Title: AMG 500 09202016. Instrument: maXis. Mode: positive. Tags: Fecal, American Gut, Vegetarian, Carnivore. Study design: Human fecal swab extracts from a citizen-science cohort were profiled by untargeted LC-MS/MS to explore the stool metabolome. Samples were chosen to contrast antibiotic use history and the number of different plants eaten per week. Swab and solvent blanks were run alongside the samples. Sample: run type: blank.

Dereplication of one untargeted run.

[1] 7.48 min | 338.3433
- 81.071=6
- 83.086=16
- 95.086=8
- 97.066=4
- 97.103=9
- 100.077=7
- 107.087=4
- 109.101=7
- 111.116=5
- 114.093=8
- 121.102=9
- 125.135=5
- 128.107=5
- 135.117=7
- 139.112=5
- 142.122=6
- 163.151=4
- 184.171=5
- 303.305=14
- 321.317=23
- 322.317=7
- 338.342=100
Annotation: Likely formula C22H43NO ([M+H]+, ion C22H44NO+). Class: Fatty Acyls.
Annotated peaks: 338.342 C22H44NO+ (precursor); 321.317 C22H41O+; 303.305 C22H39+; 142.122 C8H16NO+; 139.112 C9H15O+; 135.117 C10H15+; 128.107 C7H14NO+; 111.116 C8H15+; 109.101 C8H13+; 95.086 C7H11+; 83.086 C6H11+

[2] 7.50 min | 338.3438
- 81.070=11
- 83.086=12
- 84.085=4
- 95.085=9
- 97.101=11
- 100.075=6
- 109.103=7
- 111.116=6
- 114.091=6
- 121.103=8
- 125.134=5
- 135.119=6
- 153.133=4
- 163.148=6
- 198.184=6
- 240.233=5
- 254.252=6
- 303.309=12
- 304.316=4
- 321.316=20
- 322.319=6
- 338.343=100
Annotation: Likely formula C22H43NO ([M+H]+, ion C22H44NO+). Class: Fatty Acyls.
Annotated peaks: 338.343 C22H44NO+ (precursor); 321.316 C22H41O+; 240.233 C15H30NO+; 198.184 C12H24NO+; 163.148 C12H19+; 114.091 C6H12NO+; 111.116 C8H15+; 100.075 C5H10NO+; 97.101 C7H13+; 95.085 C7H11+; 83.086 C6H11+; 81.070 C6H9+

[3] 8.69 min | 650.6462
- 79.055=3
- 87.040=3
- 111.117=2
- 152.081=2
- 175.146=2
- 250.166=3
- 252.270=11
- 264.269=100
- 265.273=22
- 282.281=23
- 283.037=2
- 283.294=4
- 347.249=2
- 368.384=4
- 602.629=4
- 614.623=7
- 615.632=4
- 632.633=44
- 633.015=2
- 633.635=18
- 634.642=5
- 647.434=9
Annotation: Cer 18:1;O2/24:0, C42H83NO3, [M+H]+; ceramide by its class-specific fragments.
Annotated peaks: 632.633 C42H82NO2+; 614.623 C42H80NO+; 264.269 C18H34N+

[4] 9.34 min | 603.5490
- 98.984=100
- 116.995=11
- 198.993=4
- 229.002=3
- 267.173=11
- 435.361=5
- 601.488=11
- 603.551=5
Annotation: Likely formula C36H75O4P ([M+H]+, ion C36H76O4P+). Class: Organic phosphoric acids and derivatives.
Candidates for C36H75O4P [M+H]+, with the chance of each: tris(2-butyloctyl) phosphate, CCCCCCC(CCCC)COP(=O)(OCC(CCCC)CCCCCC)OCC(CCCC)CCCCCC 6%; tridodecyl phosphate, CCCCCCCCCCCCOP(=O)(OCCCCCCCCCCCC)OCCCCCCCCCCCC 5%; tris(10-methylundecyl) phosphate, CC(C)CCCCCCCCCOP(=O)(OCCCCCCCCCC(C)C)OCCCCCCCCCC(C)C 3%; something else 86%
Annotated peaks: 603.551 C36H76O4P+ (precursor); 435.361 C24H52O4P+; 98.984 H4O4P+

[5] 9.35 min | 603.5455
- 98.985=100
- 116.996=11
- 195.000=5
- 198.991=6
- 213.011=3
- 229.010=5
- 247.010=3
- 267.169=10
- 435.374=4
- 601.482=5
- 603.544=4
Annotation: Likely formula C36H75O4P ([M+H]+, ion C36H76O4P+). Class: Organic phosphoric acids and derivatives.
Candidates for C36H75O4P [M+H]+, with the chance of each: tris(2-butyloctyl) phosphate, CCCCCCC(CCCC)COP(=O)(OCC(CCCC)CCCCCC)OCC(CCCC)CCCCCC 6%; tridodecyl phosphate, CCCCCCCCCCCCOP(=O)(OCCCCCCCCCCCC)OCCCCCCCCCCCC 5%; tris(10-methylundecyl) phosphate, CC(C)CCCCCCCCCOP(=O)(OCCCCCCCCCC(C)C)OCCCCCCCCCC(C)C 3%; something else 86%
Annotated peaks: 603.544 C36H76O4P+ (precursor); 98.985 H4O4P+

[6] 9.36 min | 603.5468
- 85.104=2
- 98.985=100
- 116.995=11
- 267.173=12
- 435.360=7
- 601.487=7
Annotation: Likely formula C36H75O4P ([M+H]+, ion C36H76O4P+). Class: Organic phosphoric acids and derivatives.
Candidates for C36H75O4P [M+H]+, with the chance of each: tridodecyl phosphate, CCCCCCCCCCCCOP(=O)(OCCCCCCCCCCCC)OCCCCCCCCCCCC 45%; tris(2-butyloctyl) phosphate, CCCCCCC(CCCC)COP(=O)(OCC(CCCC)CCCCCC)OCC(CCCC)CCCCCC 6%; tris(10-methylundecyl) phosphate, CC(C)CCCCCCCCCOP(=O)(OCCCCCCCCCC(C)C)OCCCCCCCCCC(C)C 6%; tris(2,6,8-trimethylnonyl) phosphate, CC(C)CC(C)CCCC(C)COP(=O)(OCC(C)CCCC(C)CC(C)C)OCC(C)CCCC(C)CC(C)C 5%; something else 38%
Annotated peaks: 435.360 C24H52O4P+; 98.985 H4O4P+

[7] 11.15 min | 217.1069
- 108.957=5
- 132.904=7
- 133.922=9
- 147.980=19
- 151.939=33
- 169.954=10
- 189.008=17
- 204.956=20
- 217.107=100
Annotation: Unknown.

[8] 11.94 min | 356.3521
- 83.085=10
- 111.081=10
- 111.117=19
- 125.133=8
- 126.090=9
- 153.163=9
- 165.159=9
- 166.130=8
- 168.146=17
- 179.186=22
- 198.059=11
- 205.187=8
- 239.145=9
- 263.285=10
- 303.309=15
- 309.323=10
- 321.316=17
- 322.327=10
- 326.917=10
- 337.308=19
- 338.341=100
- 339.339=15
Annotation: Ion formula C22H46NO2+; adduct and structure open.
Annotated peaks: 338.341 C22H44NO+; 321.316 C22H41O+; 153.163 C11H21+; 125.133 C9H17+; 111.117 C8H15+; 111.081 C7H11O+; 83.085 C6H11+
